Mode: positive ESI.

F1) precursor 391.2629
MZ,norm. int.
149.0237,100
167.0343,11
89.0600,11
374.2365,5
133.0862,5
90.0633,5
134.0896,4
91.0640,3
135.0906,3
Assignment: Best formula C19H38N2O4S as [M+H]+; not identified further. RT = 215 s.
Peak assignments: m/z 374.2365 C19H36NO4S+; m/z 167.0343 C8H7O4+; m/z 149.0237 C8H5O3+

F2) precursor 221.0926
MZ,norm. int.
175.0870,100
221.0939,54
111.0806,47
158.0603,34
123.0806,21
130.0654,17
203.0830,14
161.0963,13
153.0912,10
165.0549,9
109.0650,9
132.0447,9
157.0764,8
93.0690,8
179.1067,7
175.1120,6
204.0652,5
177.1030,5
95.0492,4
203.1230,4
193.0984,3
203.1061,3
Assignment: Ion formula C11H13N2O3+; adduct and structure open. RT = 99 s.
Peak assignments: m/z 221.0939 C11H13N2O3+ precursor; m/z 204.0652 C11H10NO3+; m/z 177.1030 C10H13N2O+; m/z 175.0870 C10H11N2O+; m/z 165.0549 C9H9O3+; m/z 158.0603 C10H8NO+; m/z 157.0764 C10H9N2+; m/z 153.0912 C9H13O2+; m/z 132.0447 C8H6NO+; m/z 130.0654 C9H8N+; m/z 123.0806 C8H11O+; m/z 111.0806 C7H11O+; m/z 109.0650 C7H9O+; m/z 95.0492 C6H7O+

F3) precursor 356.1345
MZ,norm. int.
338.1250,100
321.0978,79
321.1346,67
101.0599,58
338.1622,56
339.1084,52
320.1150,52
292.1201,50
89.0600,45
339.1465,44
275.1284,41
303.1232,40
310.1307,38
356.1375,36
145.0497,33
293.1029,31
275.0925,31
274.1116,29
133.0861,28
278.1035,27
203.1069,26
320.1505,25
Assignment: Ion formula C16H22NO8+; adduct and structure open. RT = 216 s.
Peak assignments: m/z 356.1375 C16H22NO8+ precursor; m/z 339.1084 C16H19O8+; m/z 338.1250 C16H20NO7+; m/z 321.0978 C16H17O7+; m/z 293.1029 C15H17O6+; m/z 278.1035 C14H16NO5+; m/z 275.0925 C15H15O5+; m/z 203.1069 C13H15O2+; m/z 145.0497 C6H9O4+; m/z 133.0861 C6H13O3+; m/z 101.0599 C5H9O2+; m/z 89.0600 C4H9O2+

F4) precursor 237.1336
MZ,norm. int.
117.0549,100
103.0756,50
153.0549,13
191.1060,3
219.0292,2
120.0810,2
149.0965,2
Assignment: Ion C10H21O6+, likely [M+H]+ of C10H20O6; structure open. RT = 231 s.
Structure candidates for C10H20O6 [M+H]+, most likely first: 0.39 methyl 2-[2-[2-(2-methoxyethoxy)ethoxy]ethoxy]acetate, COCCOCCOCCOCC(=O)OC; 0.24 2-[2-(2-methoxyethoxy)ethoxy]ethyl 2-methoxyacetate, COCCOCCOCCOC(=O)COC; 0.37 something else
Peak assignments: m/z 153.0549 C8H9O3+; m/z 117.0549 C5H9O3+; m/z 103.0756 C5H11O2+

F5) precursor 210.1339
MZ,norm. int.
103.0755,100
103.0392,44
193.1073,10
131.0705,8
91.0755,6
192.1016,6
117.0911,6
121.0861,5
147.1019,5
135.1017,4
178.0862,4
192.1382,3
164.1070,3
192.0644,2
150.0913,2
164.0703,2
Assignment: Ion C8H20NO5+, likely [M+NH4]+ of C8H16O5; structure open. RT = 187 s.
Peak assignments: m/z 193.1073 C8H17O5+; m/z 147.1019 C7H15O3+; m/z 135.1017 C6H15O3+; m/z 131.0705 C6H11O3+; m/z 121.0861 C5H13O3+; m/z 117.0911 C6H13O2+; m/z 103.0755 C5H11O2+; m/z 103.0392 C4H7O3+; m/z 91.0755 C4H11O2+

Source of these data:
Source given for the study: environmental samples
Mass spectrometer: Q Exactive
Sample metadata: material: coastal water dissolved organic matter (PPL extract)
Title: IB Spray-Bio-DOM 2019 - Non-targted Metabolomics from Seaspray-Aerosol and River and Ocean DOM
Tags: Sea Spray, Aerosol, DOM, Xenobiotics, Non-Targetd Metabolomics
MassIVE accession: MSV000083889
